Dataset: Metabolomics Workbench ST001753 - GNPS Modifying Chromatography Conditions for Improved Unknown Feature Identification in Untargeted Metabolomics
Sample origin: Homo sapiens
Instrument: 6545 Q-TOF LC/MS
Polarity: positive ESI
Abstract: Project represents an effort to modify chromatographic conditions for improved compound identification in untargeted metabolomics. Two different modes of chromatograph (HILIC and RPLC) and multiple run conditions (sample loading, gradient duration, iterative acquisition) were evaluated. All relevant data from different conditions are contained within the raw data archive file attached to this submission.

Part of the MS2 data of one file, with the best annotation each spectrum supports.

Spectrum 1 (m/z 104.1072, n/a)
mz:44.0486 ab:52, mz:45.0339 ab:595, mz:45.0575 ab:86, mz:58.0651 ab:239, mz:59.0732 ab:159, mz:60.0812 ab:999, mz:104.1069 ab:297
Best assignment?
Putatively Choline (C5H14NO, [M]+): C[N+](C)(C)CCO. Class: Organic nitrogen compounds > Organonitrogen compounds.
Fragment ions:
m/z 104.1069 C5H14NO+ precursor
m/z 60.0812 C3H10N+ protonated trimethylamine
m/z 58.0651 C3H8N+ dimethyliminium
m/z 45.0339 C2H5O+
m/z 44.0486 C2H6N+

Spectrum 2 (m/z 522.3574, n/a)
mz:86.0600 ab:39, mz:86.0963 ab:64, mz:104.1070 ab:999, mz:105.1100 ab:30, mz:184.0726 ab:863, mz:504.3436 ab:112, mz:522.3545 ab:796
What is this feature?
[M+H]+ of LPC 18:1, C26H52NO7P (rule-based lipid annotation).
Fragment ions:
m/z 522.3545 C26H53NO7P+ precursor
m/z 504.3436 C26H51NO6P+
m/z 184.0726 C5H15NO4P+
m/z 104.1070 C5H14NO+
m/z 86.0963 C5H12N+

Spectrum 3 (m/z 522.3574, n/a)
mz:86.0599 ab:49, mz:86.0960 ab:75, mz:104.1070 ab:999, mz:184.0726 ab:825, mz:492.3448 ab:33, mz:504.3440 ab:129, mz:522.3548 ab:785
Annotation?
Fragments are those of a lysophosphatidylcholine. Mass fits LPC 18:1, C26H52NO7P, as [M+H]+.
Fragment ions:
m/z 522.3548 C26H53NO7P+ precursor
m/z 504.3440 C26H51NO6P+
m/z 184.0726 C5H15NO4P+
m/z 104.1070 C5H14NO+
m/z 86.0960 C5H12N+
m/z 86.0599 C4H8NO+

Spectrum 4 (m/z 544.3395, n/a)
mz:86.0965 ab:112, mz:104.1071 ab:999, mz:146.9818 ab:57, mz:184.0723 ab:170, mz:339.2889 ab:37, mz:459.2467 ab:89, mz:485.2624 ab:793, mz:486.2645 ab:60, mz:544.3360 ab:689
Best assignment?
C26H52NO7P, seen as [M+Na]+: LPC 18:1. Compound class: lysophosphatidylcholine.
Fragment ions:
m/z 544.3360 C26H52NNaO7P+ precursor
m/z 485.2624 C23H43NaO7P+
m/z 339.2889 C21H39O3+
m/z 146.9818 C2H5NaO4P+
m/z 104.1071 C5H14NO+
m/z 86.0965 C5H12N+

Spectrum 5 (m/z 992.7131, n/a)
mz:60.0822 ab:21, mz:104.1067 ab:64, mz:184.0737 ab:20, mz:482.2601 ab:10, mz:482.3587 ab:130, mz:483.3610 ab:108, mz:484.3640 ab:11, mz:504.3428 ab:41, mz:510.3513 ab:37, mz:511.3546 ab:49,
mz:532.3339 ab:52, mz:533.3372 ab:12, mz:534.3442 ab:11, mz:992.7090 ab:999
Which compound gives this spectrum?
Not annotated.

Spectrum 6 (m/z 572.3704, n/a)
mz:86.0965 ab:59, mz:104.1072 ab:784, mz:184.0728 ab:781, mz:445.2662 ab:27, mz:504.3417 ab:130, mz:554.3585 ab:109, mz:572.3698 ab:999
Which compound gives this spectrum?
Level 3: LPC 22:4 | C30H54NO7P | [M+H]+. Double-bond position and branching are not determined.
Fragment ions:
m/z 572.3698 C30H55NO7P+ precursor
m/z 554.3585 C30H53NO6P+
m/z 504.3417 C26H51NO6P+
m/z 184.0728 C5H15NO4P+
m/z 104.1072 C5H14NO+
m/z 86.0965 C5H12N+

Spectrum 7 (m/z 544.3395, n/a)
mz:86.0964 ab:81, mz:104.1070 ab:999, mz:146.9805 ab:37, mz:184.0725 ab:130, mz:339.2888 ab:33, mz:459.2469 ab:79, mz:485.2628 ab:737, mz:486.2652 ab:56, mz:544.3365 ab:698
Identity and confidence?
LPC 18:1, C26H52NO7P, [M+Na]+ (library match). The chain is known only by its carbons and double bonds. Belongs to lysophosphatidylcholine.
Fragment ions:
m/z 544.3365 C26H52NNaO7P+ precursor
m/z 485.2628 C23H43NaO7P+
m/z 339.2888 C21H39O3+
m/z 146.9805 C2H5NaO4P+
m/z 104.1070 C5H14NO+
m/z 86.0964 C5H12N+

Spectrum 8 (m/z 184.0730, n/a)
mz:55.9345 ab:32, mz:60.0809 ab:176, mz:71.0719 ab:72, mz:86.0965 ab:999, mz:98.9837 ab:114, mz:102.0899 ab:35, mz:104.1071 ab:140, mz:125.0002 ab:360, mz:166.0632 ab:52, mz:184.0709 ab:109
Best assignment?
The ion is C5H15NO4P+. (p = 1.00).
Fragment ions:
m/z 184.0709 C5H15NO4P+ precursor
m/z 166.0632 C5H13NO3P+
m/z 125.0002 C2H6O4P+
m/z 104.1071 C5H14NO+
m/z 98.9837 H4O4P+
m/z 86.0965 C5H12N+
m/z 60.0809 C3H10N+

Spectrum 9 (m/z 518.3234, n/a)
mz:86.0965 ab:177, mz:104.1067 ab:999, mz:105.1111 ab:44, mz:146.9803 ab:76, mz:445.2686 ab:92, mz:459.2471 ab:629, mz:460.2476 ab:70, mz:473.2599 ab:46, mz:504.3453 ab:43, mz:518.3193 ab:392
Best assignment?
LPC 16:0, C24H50NO7P, [M+Na]+ (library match). Compound class: lysophosphatidylcholine.
Fragment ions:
m/z 518.3193 C24H50NNaO7P+ precursor
m/z 459.2471 C21H41NaO7P+
m/z 104.1067 C5H14NO+
m/z 86.0965 C5H12N+

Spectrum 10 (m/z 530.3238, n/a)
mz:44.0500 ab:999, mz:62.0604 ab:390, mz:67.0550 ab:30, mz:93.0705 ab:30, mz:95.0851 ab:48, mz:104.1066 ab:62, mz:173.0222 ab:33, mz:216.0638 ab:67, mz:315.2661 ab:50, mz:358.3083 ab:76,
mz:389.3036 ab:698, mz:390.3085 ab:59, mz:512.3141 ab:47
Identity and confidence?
[M+H]+ of LPE 22:4, C27H48NO7P (rule-based lipid annotation).
Fragment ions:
m/z 512.3141 C27H47NO6P+
m/z 389.3036 C25H41O3+
m/z 358.3083 C24H40NO+
m/z 315.2661 C22H35O+
m/z 95.0851 C7H11+
m/z 62.0604 C2H8NO+
m/z 44.0500 C2H6N+

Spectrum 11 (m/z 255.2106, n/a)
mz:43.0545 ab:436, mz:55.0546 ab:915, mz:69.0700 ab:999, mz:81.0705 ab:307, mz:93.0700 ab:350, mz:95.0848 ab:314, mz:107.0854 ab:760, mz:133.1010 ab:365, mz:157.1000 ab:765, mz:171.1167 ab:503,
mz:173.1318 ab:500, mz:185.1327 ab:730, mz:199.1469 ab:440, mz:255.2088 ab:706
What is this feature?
The ion is C19H27+. (p = 0.99).
Fragment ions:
m/z 255.2088 C19H27+ precursor
m/z 199.1469 C15H19+
m/z 185.1327 C14H17+
m/z 173.1318 C13H17+
m/z 171.1167 C13H15+
m/z 157.1000 C12H13+
m/z 133.1010 C10H13+
m/z 107.0854 C8H11+
m/z 95.0848 C7H11+
m/z 93.0700 C7H9+
m/z 81.0705 C6H9+
m/z 69.0700 C5H9+
m/z 55.0546 C4H7+
m/z 43.0545 C3H7+

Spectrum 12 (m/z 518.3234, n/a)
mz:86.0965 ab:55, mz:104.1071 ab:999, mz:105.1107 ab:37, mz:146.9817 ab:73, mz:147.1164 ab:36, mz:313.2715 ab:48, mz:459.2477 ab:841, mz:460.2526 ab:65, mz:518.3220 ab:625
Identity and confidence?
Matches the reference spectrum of LPC 16:0: C24H50NO7P, ion [M+Na]+. Belongs to lysophosphatidylcholine.
Fragment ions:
m/z 518.3220 C24H50NNaO7P+ precursor
m/z 459.2477 C21H41NaO7P+
m/z 146.9817 C2H5NaO4P+
m/z 104.1071 C5H14NO+
m/z 86.0965 C5H12N+

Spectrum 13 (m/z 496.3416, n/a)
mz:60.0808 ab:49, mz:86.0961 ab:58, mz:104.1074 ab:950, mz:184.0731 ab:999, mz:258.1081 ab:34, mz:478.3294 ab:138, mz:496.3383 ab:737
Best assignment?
Lipid: LPC 16:0 (C24H50NO7P, [M+H]+).
Fragment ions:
m/z 496.3383 C24H51NO7P+ precursor
m/z 478.3294 C24H49NO6P+
m/z 184.0731 C5H15NO4P+
m/z 104.1074 C5H14NO+
m/z 86.0961 C5H12N+
m/z 60.0808 C3H10N+

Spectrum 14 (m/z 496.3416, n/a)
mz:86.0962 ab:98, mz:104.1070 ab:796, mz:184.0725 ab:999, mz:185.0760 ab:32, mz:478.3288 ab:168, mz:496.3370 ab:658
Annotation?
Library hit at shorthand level: LPC 16:0 | C24H50NO7P | [M+H]+. (lysophosphatidylcholine).
Fragment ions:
m/z 496.3370 C24H51NO7P+ precursor
m/z 478.3288 C24H49NO6P+
m/z 184.0725 C5H15NO4P+
m/z 104.1070 C5H14NO+
m/z 86.0962 C5H12N+

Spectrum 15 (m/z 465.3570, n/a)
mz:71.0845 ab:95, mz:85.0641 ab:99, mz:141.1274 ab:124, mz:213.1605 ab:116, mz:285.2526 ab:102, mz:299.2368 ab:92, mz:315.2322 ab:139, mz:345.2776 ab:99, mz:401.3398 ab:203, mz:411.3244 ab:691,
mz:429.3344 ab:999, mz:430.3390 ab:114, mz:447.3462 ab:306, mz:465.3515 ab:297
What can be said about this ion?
The ion is C28H49O5+. (p = 0.96).
Fragment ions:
m/z 465.3515 C28H49O5+ precursor
m/z 447.3462 C28H47O4+
m/z 429.3344 C28H45O3+
m/z 411.3244 C28H43O2+
m/z 401.3398 C27H45O2+
m/z 345.2776 C23H37O2+
m/z 141.1274 C9H17O+
m/z 85.0641 C5H9O+
m/z 71.0845 C5H11+

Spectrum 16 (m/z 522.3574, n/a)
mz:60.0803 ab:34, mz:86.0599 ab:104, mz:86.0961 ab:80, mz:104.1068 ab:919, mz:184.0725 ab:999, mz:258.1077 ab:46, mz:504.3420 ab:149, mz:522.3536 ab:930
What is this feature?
Level 3: LPC 18:1 | C26H52NO7P | [M+H]+.
Fragment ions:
m/z 522.3536 C26H53NO7P+ precursor
m/z 504.3420 C26H51NO6P+
m/z 184.0725 C5H15NO4P+
m/z 104.1068 C5H14NO+
m/z 86.0961 C5H12N+
m/z 86.0599 C4H8NO+

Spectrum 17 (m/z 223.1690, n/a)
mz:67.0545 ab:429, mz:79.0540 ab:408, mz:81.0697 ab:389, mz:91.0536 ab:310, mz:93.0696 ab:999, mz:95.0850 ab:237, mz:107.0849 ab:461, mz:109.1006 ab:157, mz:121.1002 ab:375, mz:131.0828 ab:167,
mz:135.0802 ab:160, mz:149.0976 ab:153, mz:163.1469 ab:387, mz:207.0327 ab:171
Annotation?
The ion is C14H23O2+. (p = 1.00).
Fragment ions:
m/z 163.1469 C12H19+
m/z 135.0802 C9H11O+
m/z 121.1002 C9H13+
m/z 109.1006 C8H13+
m/z 107.0849 C8H11+
m/z 95.0850 C7H11+
m/z 93.0696 C7H9+
m/z 91.0536 C7H7+
m/z 81.0697 C6H9+
m/z 79.0540 C6H7+
m/z 67.0545 C5H7+

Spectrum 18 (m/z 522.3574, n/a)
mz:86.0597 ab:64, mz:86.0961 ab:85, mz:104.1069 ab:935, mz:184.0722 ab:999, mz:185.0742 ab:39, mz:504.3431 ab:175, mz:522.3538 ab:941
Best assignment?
Fragments are those of a lysophosphatidylcholine. Mass fits LPC 18:1, C26H52NO7P, as [M+H]+. The chain is known only by its carbons and double bonds.
Fragment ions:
m/z 522.3538 C26H53NO7P+ precursor
m/z 504.3431 C26H51NO6P+
m/z 184.0722 C5H15NO4P+
m/z 104.1069 C5H14NO+
m/z 86.0961 C5H12N+
m/z 86.0597 C4H8NO+

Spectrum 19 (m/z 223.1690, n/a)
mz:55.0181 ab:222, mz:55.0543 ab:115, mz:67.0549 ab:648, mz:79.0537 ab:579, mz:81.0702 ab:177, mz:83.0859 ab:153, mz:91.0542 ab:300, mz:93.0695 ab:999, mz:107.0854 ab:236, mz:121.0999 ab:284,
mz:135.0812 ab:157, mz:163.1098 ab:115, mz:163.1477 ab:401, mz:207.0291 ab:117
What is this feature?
The ion is C14H23O2+. (p = 1.00).
Fragment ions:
m/z 163.1477 C12H19+
m/z 121.0999 C9H13+
m/z 107.0854 C8H11+
m/z 93.0695 C7H9+
m/z 91.0542 C7H7+
m/z 83.0859 C6H11+
m/z 81.0702 C6H9+
m/z 79.0537 C6H7+
m/z 67.0549 C5H7+
m/z 55.0543 C4H7+
m/z 55.0181 C3H3O+

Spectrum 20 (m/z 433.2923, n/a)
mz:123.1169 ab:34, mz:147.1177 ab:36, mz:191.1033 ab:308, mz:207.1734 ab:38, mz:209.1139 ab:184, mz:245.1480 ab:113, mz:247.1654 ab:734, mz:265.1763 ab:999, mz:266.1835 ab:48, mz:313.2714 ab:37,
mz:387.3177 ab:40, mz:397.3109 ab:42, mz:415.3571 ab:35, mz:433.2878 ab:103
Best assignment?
C24H42NaO5+; most likely C24H42O5 as [M+Na]+. No structure assigned. (p = 0.95).
Fragment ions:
m/z 433.2878 C24H42NaO5+ precursor
m/z 265.1763 C14H26NaO3+
m/z 247.1654 C14H24NaO2+
m/z 209.1139 C10H18NaO3+
m/z 191.1033 C10H16NaO2+
Ranked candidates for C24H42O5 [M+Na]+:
3-(3-hydroxytetradec-2-enoyloxy)dec-2-enoic acid, CCCCCCCCCCCC(O)=CC(=O)OC(=CC(=O)O)CCCCCCC: 0.41
3-(3-hydroxydec-2-enoyloxy)tetradec-2-enoic acid, CCCCCCCCCCCC(=CC(=O)O)OC(=O)C=C(O)CCCCCCC: 0.28
not listed: 0.31

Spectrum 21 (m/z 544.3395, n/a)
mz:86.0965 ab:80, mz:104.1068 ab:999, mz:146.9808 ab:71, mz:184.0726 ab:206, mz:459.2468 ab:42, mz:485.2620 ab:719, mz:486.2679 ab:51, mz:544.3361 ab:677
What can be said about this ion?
Lipid LPC 18:1 (C26H52NO7P, [M+Na]+), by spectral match. (lysophosphatidylcholine).
Fragment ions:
m/z 544.3361 C26H52NNaO7P+ precursor
m/z 485.2620 C23H43NaO7P+
m/z 146.9808 C2H5NaO4P+
m/z 104.1068 C5H14NO+
m/z 86.0965 C5H12N+

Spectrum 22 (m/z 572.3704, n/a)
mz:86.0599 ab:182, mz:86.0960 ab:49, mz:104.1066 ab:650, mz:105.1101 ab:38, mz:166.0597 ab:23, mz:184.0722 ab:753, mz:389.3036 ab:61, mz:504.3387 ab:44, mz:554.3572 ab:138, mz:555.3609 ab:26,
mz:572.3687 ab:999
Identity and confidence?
lysophosphatidylcholine; LPC 22:4; C30H54NO7P; [M+H]+.
Fragment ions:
m/z 572.3687 C30H55NO7P+ precursor
m/z 554.3572 C30H53NO6P+
m/z 389.3036 C25H41O3+
m/z 184.0722 C5H15NO4P+
m/z 104.1066 C5H14NO+
m/z 86.0960 C5H12N+
m/z 86.0599 C4H8NO+

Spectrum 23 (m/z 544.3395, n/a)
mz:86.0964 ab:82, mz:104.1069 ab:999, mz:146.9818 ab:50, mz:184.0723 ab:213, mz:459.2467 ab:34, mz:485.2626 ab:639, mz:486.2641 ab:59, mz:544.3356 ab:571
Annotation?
[M+Na]+ of LPC 18:1, C26H52NO7P; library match, given at the level the spectrum supports. Class: lysophosphatidylcholine.
Fragment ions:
m/z 544.3356 C26H52NNaO7P+ precursor
m/z 485.2626 C23H43NaO7P+
m/z 146.9818 C2H5NaO4P+
m/z 104.1069 C5H14NO+
m/z 86.0964 C5H12N+

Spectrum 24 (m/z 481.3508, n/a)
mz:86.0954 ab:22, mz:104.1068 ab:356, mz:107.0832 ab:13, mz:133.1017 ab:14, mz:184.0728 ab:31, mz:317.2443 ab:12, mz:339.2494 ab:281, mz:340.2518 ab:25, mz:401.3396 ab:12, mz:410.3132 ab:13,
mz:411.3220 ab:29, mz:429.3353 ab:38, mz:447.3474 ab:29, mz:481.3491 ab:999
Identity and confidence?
Not annotated.

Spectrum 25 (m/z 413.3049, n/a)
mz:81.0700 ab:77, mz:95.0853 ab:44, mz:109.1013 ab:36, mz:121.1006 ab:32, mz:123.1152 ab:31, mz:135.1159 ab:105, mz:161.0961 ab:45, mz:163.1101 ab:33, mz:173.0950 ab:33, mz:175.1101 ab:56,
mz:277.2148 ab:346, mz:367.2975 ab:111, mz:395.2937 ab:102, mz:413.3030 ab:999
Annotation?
The ion is C27H41O3+. Class: Steroids and steroid derivatives. (p = 1.00).
Fragment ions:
m/z 413.3030 C27H41O3+ precursor
m/z 395.2937 C27H39O2+
m/z 367.2975 C26H39O+
m/z 277.2148 C18H29O2+
m/z 173.0950 C12H13O+
m/z 161.0961 C11H13O+
m/z 135.1159 C10H15+
m/z 121.1006 C9H13+
m/z 109.1013 C8H13+
m/z 95.0853 C7H11+
m/z 81.0700 C6H9+
Ranked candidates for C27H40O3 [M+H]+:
CC(CCCC(C)C1CCC2C3CCC4=CC(=O)C=CC4(C)C3CCC12C)C(=O)O: 0.30
CC(C)C(=O)CCC(C)C1CCC2C3C4OC4C4=CC(=O)CCC4(C)C3CCC12C: 0.04
not listed: 0.66

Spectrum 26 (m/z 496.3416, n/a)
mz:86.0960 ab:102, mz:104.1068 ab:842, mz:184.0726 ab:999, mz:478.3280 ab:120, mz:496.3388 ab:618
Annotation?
Fragments are those of a lysophosphatidylcholine. Mass fits LPC 16:0, C24H50NO7P, as [M+H]+.
Fragment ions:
m/z 496.3388 C24H51NO7P+ precursor
m/z 478.3280 C24H49NO6P+
m/z 184.0726 C5H15NO4P+
m/z 104.1068 C5H14NO+
m/z 86.0960 C5H12N+

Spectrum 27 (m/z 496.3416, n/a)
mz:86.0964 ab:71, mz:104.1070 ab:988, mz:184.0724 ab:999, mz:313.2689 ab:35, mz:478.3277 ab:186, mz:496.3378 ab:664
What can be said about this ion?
LPC 16:0, C24H50NO7P, [M+H]+; lysophosphatidylcholine by its class-specific fragments.
Fragment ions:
m/z 496.3378 C24H51NO7P+ precursor
m/z 478.3277 C24H49NO6P+
m/z 184.0724 C5H15NO4P+
m/z 104.1070 C5H14NO+
m/z 86.0964 C5H12N+

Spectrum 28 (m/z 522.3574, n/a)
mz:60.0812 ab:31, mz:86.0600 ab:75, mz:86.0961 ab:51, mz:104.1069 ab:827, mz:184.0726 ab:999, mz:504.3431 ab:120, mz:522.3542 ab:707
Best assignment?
LPC 18:1, C26H52NO7P, [M+H]+; lysophosphatidylcholine by its class-specific fragments.
Fragment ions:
m/z 522.3542 C26H53NO7P+ precursor
m/z 504.3431 C26H51NO6P+
m/z 184.0726 C5H15NO4P+
m/z 104.1069 C5H14NO+
m/z 86.0961 C5H12N+
m/z 86.0600 C4H8NO+

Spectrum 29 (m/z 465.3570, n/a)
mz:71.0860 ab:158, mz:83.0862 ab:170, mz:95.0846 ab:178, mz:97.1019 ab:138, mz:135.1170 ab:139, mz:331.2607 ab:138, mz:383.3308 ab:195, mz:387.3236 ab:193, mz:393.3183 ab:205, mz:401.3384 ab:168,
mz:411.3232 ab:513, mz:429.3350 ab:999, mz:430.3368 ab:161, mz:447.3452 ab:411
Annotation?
The ion is C28H49O5+. (p = 0.97).
Fragment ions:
m/z 447.3452 C28H47O4+
m/z 429.3350 C28H45O3+
m/z 411.3232 C28H43O2+
m/z 387.3236 C26H43O2+
m/z 383.3308 C27H43O+
m/z 135.1170 C10H15+
m/z 97.1019 C7H13+
m/z 95.0846 C7H11+
m/z 83.0862 C6H11+
m/z 71.0860 C5H11+

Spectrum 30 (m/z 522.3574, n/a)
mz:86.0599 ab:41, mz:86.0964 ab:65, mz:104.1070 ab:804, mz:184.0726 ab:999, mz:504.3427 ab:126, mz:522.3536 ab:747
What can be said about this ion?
[M+H]+ of LPC 18:1, C26H52NO7P (rule-based lipid annotation).
Fragment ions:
m/z 522.3536 C26H53NO7P+ precursor
m/z 504.3427 C26H51NO6P+
m/z 184.0726 C5H15NO4P+
m/z 104.1070 C5H14NO+
m/z 86.0964 C5H12N+
m/z 86.0599 C4H8NO+

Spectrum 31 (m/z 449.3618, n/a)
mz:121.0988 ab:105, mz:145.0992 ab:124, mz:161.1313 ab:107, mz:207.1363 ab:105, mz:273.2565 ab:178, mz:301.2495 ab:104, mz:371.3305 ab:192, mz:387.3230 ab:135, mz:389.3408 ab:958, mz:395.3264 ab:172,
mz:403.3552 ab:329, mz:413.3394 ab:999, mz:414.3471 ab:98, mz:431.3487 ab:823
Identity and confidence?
The ion is C28H49O4+. (p = 0.95).
Fragment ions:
m/z 413.3394 C28H45O2+
m/z 403.3552 C27H47O2+
m/z 389.3408 C26H45O2+
m/z 371.3305 C26H43O+
m/z 273.2565 C20H33+
m/z 161.1313 C12H17+
Ranked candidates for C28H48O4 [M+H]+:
C=C(C)C(C)CCC(C)C1CCC2C3CC(O)C4(O)CC(O)CC(O)C4(C)C3CCC12C: 0.08
ergost-7-ene-3beta, 5alpha, 6beta, 9alpha-tetrol, CC(C)C(C)CCC(C)C1CCC2C3=CC(O)C4(O)CC(O)CCC4(C)C3(O)CCC21C: 0.08
CC(C)CCCC(C)C1CCC2C(CC(=O)O)C(C3(C)CCC(O)CC3=O)CCC2(C)C1: 0.05
not listed: 0.79

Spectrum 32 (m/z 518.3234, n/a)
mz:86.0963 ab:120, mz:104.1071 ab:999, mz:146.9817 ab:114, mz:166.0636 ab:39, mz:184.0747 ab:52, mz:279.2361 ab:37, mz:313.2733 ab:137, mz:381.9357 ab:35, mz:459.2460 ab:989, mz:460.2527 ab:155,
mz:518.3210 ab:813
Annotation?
[M+Na]+ of C24H50NO7P. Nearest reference: LPC 16:0; the fit is partial. Belongs to lysophosphatidylcholine.
Fragment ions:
m/z 459.2460 C21H41NaO7P+
m/z 313.2733 C19H37O3+
m/z 146.9817 C2H5NaO4P+
m/z 104.1071 C5H14NO+
m/z 86.0963 C5H12N+

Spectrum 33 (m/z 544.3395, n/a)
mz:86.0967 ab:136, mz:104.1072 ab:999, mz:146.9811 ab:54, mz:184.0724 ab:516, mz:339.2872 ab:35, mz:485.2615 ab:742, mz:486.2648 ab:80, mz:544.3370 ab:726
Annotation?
Tentative: LPC 18:1 (C26H52NO7P, [M+Na]+). Class: lysophosphatidylcholine.
Fragment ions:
m/z 544.3370 C26H52NNaO7P+ precursor
m/z 485.2615 C23H43NaO7P+
m/z 146.9811 C2H5NaO4P+
m/z 104.1072 C5H14NO+
m/z 86.0967 C5H12N+
